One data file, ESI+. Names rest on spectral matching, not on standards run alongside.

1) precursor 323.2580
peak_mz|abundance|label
69.070|6|C5H9+
81.070|5|C6H9+
93.070|4|C7H9+
95.086|16|C7H11+
107.086|8|C8H11+
179.143|4|C12H19O+ (loss of C8H16O2)
236.733|4|
246.073|4|
259.899|5|
304.303|4|
305.248|19|C20H33O2+ (loss of H2O)
323.258|100|precursor
Identity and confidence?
Ion formula C20H35O3+; adduct and structure open. Likely class: Hydroxy acids and derivatives. Confidence 0.98. Retention time: 8.0 min.
Ranked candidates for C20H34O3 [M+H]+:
CCCCCc1oc(CCCCCCCCC(=O)O)c(C)c1C: 24%
9-(5-hexyl-3-methylfuran-2-yl)nonanoic acid, CCCCCCc1cc(C)c(CCCCCCCCC(=O)O)o1: 16%
7-(5-heptyl-3,4-dimethylfuran-2-yl)heptanoic acid, CCCCCCCc1oc(CCCCCCC(=O)O)c(C)c1C: 5%
CCCc1oc(CCCCCCCCCCC(=O)O)c(C)c1C: 4%
9-(5-heptylfuran-2-yl)nonanoic acid, CCCCCCCc1ccc(CCCCCCCCC(=O)O)o1: 3%
other: 48%

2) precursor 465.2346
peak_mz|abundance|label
70.065|100|C4H8N+
74.060|7|C3H8NO+
118.055|7|
120.081|36|C8H10N+
139.034|6|C2H7N2O5+
171.113|13|C8H15N2O2+
199.107|27|C9H15N2O3+
203.102|9|C8H15N2O4+
280.199|7|
318.165|14|C13H24N3O6+ (loss of C9H9NO)
Best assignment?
Likely formula C22H32N4O7 ([M+H]+, ion C22H33N4O7+). Likely class: Polypeptides. Confidence 0.95. Retention time: 2.1 min.
Ranked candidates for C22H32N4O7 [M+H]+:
CC(O)C(NC(=O)C(NC(=O)C1CCCN1C(=O)C(N)Cc1ccccc1)C(C)O)C(=O)O (in silico): 21%
other: 79%

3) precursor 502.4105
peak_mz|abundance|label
67.054|7|C5H7+
86.046|5|
109.101|18|C8H13+
229.143|18|C12H21O4+
264.269|100|C18H34N+
265.273|6|
313.274|18|C19H37O3+ (loss of C9H19NO3)
What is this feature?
Ion formula C28H56NO6+; adduct and structure open. Likely class: Glycerolipids. Confidence 0.98. Retention time: 8.9 min.

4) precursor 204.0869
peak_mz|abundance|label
60.045|10|C2H6NO+ (loss of C6H8O4)
84.044|5|C4H6NO+ (loss of C4H8O4)
85.029|10|
86.096|8|
90.032|4|
96.044|10|C5H6NO+ (loss of C3H8O4)
98.060|8|C5H8NO+ (loss of C3H6O4)
115.050|5|
126.055|23|C6H8NO2+ (loss of C2H6O3)
138.055|100|C7H8NO2+ (loss of CH6O3)
144.066|29|C6H10NO3+ (loss of C2H4O2)
168.065|7|C8H10NO3+ (loss of 2 H2O)
185.928|8|
186.076|6|C8H12NO4+ (loss of H2O)
What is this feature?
Putatively N-acetylglucosamine (C8H15NO6, [M+H-H2O]+): CC(O)=NC1C(O)OC(CO)C(O)C1O The spectrum does not separate it from N-Acetyl-D-Mannosamine (CC(=O)NC(C=O)C(O)C(O)C(O)CO). Belongs to Organic oxygen compounds > Organooxygen compounds. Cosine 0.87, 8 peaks. Retention time: 0.7 min.

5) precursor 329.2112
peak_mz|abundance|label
97.065|13|C6H9O+
121.065|11|C8H9O+
143.120|8|
169.101|8|C13H13+ (loss of C8H16O3)
197.132|9|C15H17+ (loss of C6H12O3)
270.295|8|
329.211|100|precursor
Which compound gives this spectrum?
Ion formula C21H29O3+; adduct and structure open. Confidence 0.95. Retention time: 4.3 min.
Ranked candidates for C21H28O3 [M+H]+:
CC=C1C(=O)CC2C3C(O)CC4=CC(=O)CCC4(C)C3CCC12C: 12%
11beta,12beta-Epoxypregn-4-ene-3,20-dione, CC(=O)C1CCC2C3CCC4=CC(=O)CCC4(C)C3C3OC3C12C: 10%
CC12CC(O)C3C(CCC4=CC(=O)CCC43C)C1CCC2=CC=O: 10%
CC(=O)C12OC1CC1C3CCC4=CC(=O)CCC4(C)C3CCC12C: 10%
CC=C1C(=O)CC2C3CCC4=CC(=O)CCC4(C)C3C(O)CC12C: 7%
other: 51%

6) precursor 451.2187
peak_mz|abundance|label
70.065|100|C4H8N+
199.108|7|C9H15N2O3+
207.114|14|C11H15N2O2+
217.118|99|C9H17N2O4+
265.787|6|
What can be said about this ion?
Likely formula C21H30N4O7 ([M+H]+, ion C21H31N4O7+). Likely class: Polypeptides. Confidence 0.99. Retention time: 2.2 min.
Ranked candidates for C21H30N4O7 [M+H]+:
CC(O)C(NC(=O)C1CCCN1C(=O)C(Cc1ccccc1)NC(=O)C(N)CO)C(=O)O (in silico): 22%
other: 78%

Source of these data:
Species: Mus musculus
MS platform: Q Exactive
Run details: method: C18 reverse phase, positive ESI, Q Exactive; extract: methanol-water (1:1); material: adrenal gland; sex: female
Study: ABX 3D Mouse Plates 17-21
